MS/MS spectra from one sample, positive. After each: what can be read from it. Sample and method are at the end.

add_spectrum(title="F1", pepmass=291.1776, charge="1+", masses=np.array([157.084, 158.084, 255.159, 107.067, 159.087, 250.972, 161.056, 194.952, 162.064, 273.183]), heights=np.array([100, 17, 12, 12, 10, 10, 7, 7, 7, 4]), assignment=["C6H14NaO3+ loss of C6H14O3", "", "", "", "", "", "", "", "", ""])
ID: The ion is C12H28NaO6+. This ion alone may not settle the call. Estimated probability 0.96. RT 0.8 min.

add_spectrum(title="F2", pepmass=145.1226, charge="1+", masses=np.array([145.123, 89.059, 103.075, 101.059, 87.044, 83.049, 97.065, 75.044]), heights=np.array([100, 32, 17, 5, 3, 2, 2, 1]), assignment=["C8H17O2+ precursor", "", "C5H11O2+ loss of C3H6", "C5H9O2+ loss of C3H8", "C4H7O2+ loss of C4H10", "C5H7O+ loss of C3H10O", "C6H9O+ loss of C2H8O", "C3H7O2+ loss of C5H10"])
ID: The ion is C8H17O2+. Estimated probability 0.99. RT 4.8 min.

add_spectrum(title="F3", pepmass=145.1224, charge="1+", masses=np.array([145.122, 89.059, 103.074, 109.102, 87.044, 83.049, 125.096, 75.044, 101.060, 97.063]), heights=np.array([100, 24, 20, 4, 3, 2, 2, 2, 2, 2]), assignment=["C8H17O2+ precursor", "", "C5H11O2+ loss of C3H6", "C8H13+ loss of 2 H2O", "C4H7O2+ loss of C4H10", "C5H7O+ loss of C3H10O", "", "C3H7O2+ loss of C5H10", "C5H9O2+ loss of C3H8", ""])
ID: The ion is C8H17O2+. Estimated probability 0.92. RT 4.8 min.

add_spectrum(title="F4", pepmass=139.1481, charge="1+", masses=np.array([83.085, 139.148, 97.100, 81.069, 84.088]), heights=np.array([100, 25, 17, 12, 11]), assignment=["C6H11+ loss of C4H8", "C10H19+ precursor", "C7H13+ loss of C3H6", "C6H9+ loss of C4H10", ""])
ID: The ion is C10H19+. Estimated probability 1.00. RT 5.1 min.
Ranked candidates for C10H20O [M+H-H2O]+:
- 2,7-dimethyloct-6-en-2-ol, CC(C)=CCCCC(C)(C)O, p=0.08
- 1,2,4,4-tetramethylcyclohexan-1-ol, CC1CC(C)(C)CCC1(C)O, p=0.05
- Menthol(-), CC1CCC(C(C)C)C(O)C1, p=0.04
- something else, p=0.83

add_spectrum(title="F5", pepmass=244.1907, charge="1+", masses=np.array([227.163, 209.154, 195.140, 135.119, 93.070, 167.145, 97.066, 149.133, 153.126, 177.128]), heights=np.array([100, 41, 31, 23, 22, 22, 21, 21, 20, 19]), assignment=["C13H23O3+ loss of NH3", "C13H21O2+ loss of H2O + NH3", "", "", "C7H9+ loss of C6H17NO3", "", "C6H9O+ loss of C7H17NO2", "C11H17+ loss of C2H9NO3", "C10H17O+ loss of C3H9NO2", "C12H17O+ loss of CH9NO2"])
ID: The ion is C13H26NO3+. Estimated probability 0.98. RT 5.4 min.

add_spectrum(title="F6", pepmass=227.1645, charge="1+", masses=np.array([209.154, 153.127, 149.132, 135.117, 177.127, 227.164, 151.111, 195.138, 93.069, 107.085]), heights=np.array([100, 69, 53, 46, 39, 36, 21, 18, 13, 11]), assignment=["C13H21O2+ loss of H2O", "C10H17O+ loss of C3H6O2", "C11H17+ loss of C2H6O3", "C10H15+ loss of C3H8O3", "C12H17O+ loss of CH6O2", "C13H23O3+ precursor", "C10H15O+ loss of C3H8O2", "C12H19O2+ loss of CH4O", "C7H9+ loss of C6H14O3", "C8H11+ loss of C5H12O3"])
ID: The ion is C13H23O3+. Estimated probability 1.00. RT 5.4 min.

add_spectrum(title="F7", pepmass=191.1792, charge="1+", masses=np.array([191.180, 121.100, 135.118, 95.086, 123.113, 108.090, 134.108, 109.099, 122.113, 182.914]), heights=np.array([100, 58, 38, 19, 17, 16, 16, 15, 13, 13]), assignment=["C14H23+ precursor", "C9H13+ loss of C5H10", "", "C7H11+ loss of C7H12", "", "", "", "", "", ""])
ID: The ion is C14H23+. Estimated probability 0.93. RT 6.3 min.

add_spectrum(title="F8", pepmass=295.2268, charge="1+", masses=np.array([277.217, 179.143, 161.132, 295.222, 93.069, 109.101, 135.112, 175.154, 279.230, 278.222]), heights=np.array([100, 84, 42, 40, 39, 36, 35, 30, 29, 27]), assignment=["C18H29O2+ loss of H2O", "C12H19O+ loss of C6H12O2", "C12H17+ loss of C6H14O3", "", "C7H9+", "C8H13+ loss of C10H18O3", "", "", "", ""])
ID: The ion is C18H31O3+. Estimated probability 1.00. RT 6.3 min.

add_spectrum(title="F9", pepmass=297.2422, charge="1+", masses=np.array([279.232, 99.079, 147.116, 297.243, 280.234, 261.221, 95.084, 163.149, 243.208, 137.134]), heights=np.array([100, 32, 27, 26, 19, 15, 11, 8, 8, 8]), assignment=["C18H31O2+ loss of H2O", "C6H11O+ loss of C12H22O2", "C11H15+ loss of C7H18O3", "C18H33O3+ precursor", "", "C18H29O+ loss of 2 H2O", "C7H11+", "C12H19+ loss of C6H14O3", "C18H27+ loss of 3 H2O", ""])
ID: Ion C18H33O3+, likely [M+H]+ of C18H32O3; structure open. Estimated probability 0.92. RT 6.5 min.

add_spectrum(title="F10", pepmass=297.2424, charge="1+", masses=np.array([279.231, 275.153, 297.243, 280.237, 261.221, 95.086, 99.079, 109.099, 147.117, 257.142]), heights=np.array([100, 27, 18, 18, 13, 13, 11, 11, 11, 10]), assignment=["C18H31O2+ loss of H2O", "", "C18H33O3+ precursor", "", "C18H29O+ loss of 2 H2O", "C7H11+", "C6H11O+ loss of C12H22O2", "", "C11H15+ loss of C7H18O3", ""])
ID: The ion is C18H33O3+. Estimated probability 1.00. RT 6.5 min.

add_spectrum(title="F11", pepmass=227.2006, charge="1+", masses=np.array([209.190, 191.180, 227.201, 135.118, 109.101, 125.095, 153.128, 95.085, 139.111, 192.184]), heights=np.array([100, 60, 31, 27, 25, 22, 22, 20, 19, 17]), assignment=["C14H25O+ loss of H2O", "C14H23+ loss of 2 H2O", "C14H27O2+ precursor", "", "C8H13+ loss of C6H14O2", "C8H13O+ loss of C6H14O", "C10H17O+ loss of C4H10O", "C7H11+ loss of C7H16O2", "C9H15O+ loss of C5H12O", ""])
ID: Ion C14H27O2+, likely [M+H]+ of C14H26O2; structure open. Estimated probability 0.93. RT 6.7 min.

add_spectrum(title="F12", pepmass=209.1897, charge="1+", masses=np.array([209.189, 191.178, 109.100, 127.148, 97.103, 135.118, 154.870, 136.120, 85.102, 192.178]), heights=np.array([100, 62, 22, 18, 16, 15, 10, 10, 10, 9]), assignment=["C14H25O+ precursor", "C14H23+ loss of H2O", "C8H13+ loss of C6H12O", "C9H19+ loss of C5H6O", "", "C10H15+ loss of C4H10O", "", "", "C6H13+ loss of C8H12O", ""])
ID: The ion is C14H25O+. Estimated probability 0.99. RT 6.7 min.

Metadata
Source given for the study: Homo sapiens
Acquired on: maXis
Material: personal beauty product
Method: UPLC-Q-TOF maXis positive mode
Data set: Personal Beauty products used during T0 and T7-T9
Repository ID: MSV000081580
